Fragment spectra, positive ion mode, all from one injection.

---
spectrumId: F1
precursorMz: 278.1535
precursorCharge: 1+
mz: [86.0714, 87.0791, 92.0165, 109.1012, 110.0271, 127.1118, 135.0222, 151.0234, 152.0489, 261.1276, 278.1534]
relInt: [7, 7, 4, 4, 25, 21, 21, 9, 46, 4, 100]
Ion C11H24N3O3S+, likely [M+H]+ of C11H23N3O3S; structure open. Observed at 169 s.
Assigned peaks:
- 278.1534 = C11H24N3O3S+ (precursor)
- 261.1276 = C11H21N2O3S+ (NH3 lost)
- 127.1118 = C8H15O+
- 110.0271 = C2H8NO2S+
- 109.1012 = C8H13+
- 92.0165 = C2H6NOS+
- 86.0714 = C3H8N3+

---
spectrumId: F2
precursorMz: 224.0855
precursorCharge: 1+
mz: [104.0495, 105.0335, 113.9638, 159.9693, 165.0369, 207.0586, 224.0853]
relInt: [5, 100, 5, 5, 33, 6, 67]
Best formula C10H13N3OS as [M+H]+; not identified further. Observed at 165 s.
Assigned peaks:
- 224.0853 = C10H14N3OS+ (precursor)
- 207.0586 = C10H11N2OS+ (NH3 lost)
- 165.0369 = C9H9OS+ (CH5N3 lost)
- 105.0335 = C7H5O+
- 104.0495 = C7H6N+

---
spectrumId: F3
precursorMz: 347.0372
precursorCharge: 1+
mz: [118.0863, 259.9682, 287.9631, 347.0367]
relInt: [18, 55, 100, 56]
Ion formula C14H17BrN2NaO2+; adduct and structure open. This ion alone may not settle the call. Observed at 164 s.
Assigned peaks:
- 347.0367 = C14H17BrN2NaO2+ (precursor)
- 287.9631 = C11H8BrNNaO2+ (C3H9N lost)
- 259.9682 = C10H8BrNNaO+ (C4H9NO lost)
- 118.0863 = C5H12NO2+

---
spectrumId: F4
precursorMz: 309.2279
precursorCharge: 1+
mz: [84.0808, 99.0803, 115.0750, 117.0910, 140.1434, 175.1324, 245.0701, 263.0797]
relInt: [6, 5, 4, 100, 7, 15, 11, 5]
Ion C15H33O6+, likely [M+H]+ of C15H32O6; structure open. Class: Organooxygen compounds. Observed at 177 s.
Structure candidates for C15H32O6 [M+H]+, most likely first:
- PPG (5), CC(O)COC(C)COC(C)COC(C)COC(C)CO: 0.18
- OCCCOCCCOCCCOCCCOCCCO: 0.09
- CC(O)COCC(C)OC(C)COCC(C)OC(C)CO: 0.05
- other: 0.68
Assigned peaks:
- 175.1324 = C9H19O3+
- 117.0910 = C6H13O2+
- 115.0750 = C6H11O2+
- 99.0803 = C6H11O+

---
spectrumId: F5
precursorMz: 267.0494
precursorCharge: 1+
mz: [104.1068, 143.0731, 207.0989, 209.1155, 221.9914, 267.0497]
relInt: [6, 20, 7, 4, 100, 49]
Ion C12H16BrN2+, likely [M+H]+ of C12H15BrN2; structure open. Class: Indoles and derivatives. Observed at 174 s.
Structure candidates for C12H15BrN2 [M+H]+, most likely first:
- 5-Bromo-DMT, CN(C)CCc1c[nH]c2ccc(Br)cc12: 0.25
- 2-(6-bromo-1H-indol-3-yl)-N,N-dimethylethanamine, CN(C)CCc1c[nH]c2cc(Br)ccc12: 0.07
- other: 0.68
Assigned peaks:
- 267.0497 = C12H16BrN2+ (precursor)
- 221.9914 = C10H9BrN+ (C2H7N lost)
- 143.0731 = C10H9N+•

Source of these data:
Sample origin: Tunicata
Mass spectrometer: Q Exactive
Preparation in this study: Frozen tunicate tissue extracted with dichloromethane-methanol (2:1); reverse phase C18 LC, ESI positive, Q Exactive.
Sample metadata: material: tunicate tissue; method: C18 reverse phase, ESI positive, Q Exactive; extract: dichloromethane-methanol (2:1); strain: Didemnum sp - Black and cream patch
Data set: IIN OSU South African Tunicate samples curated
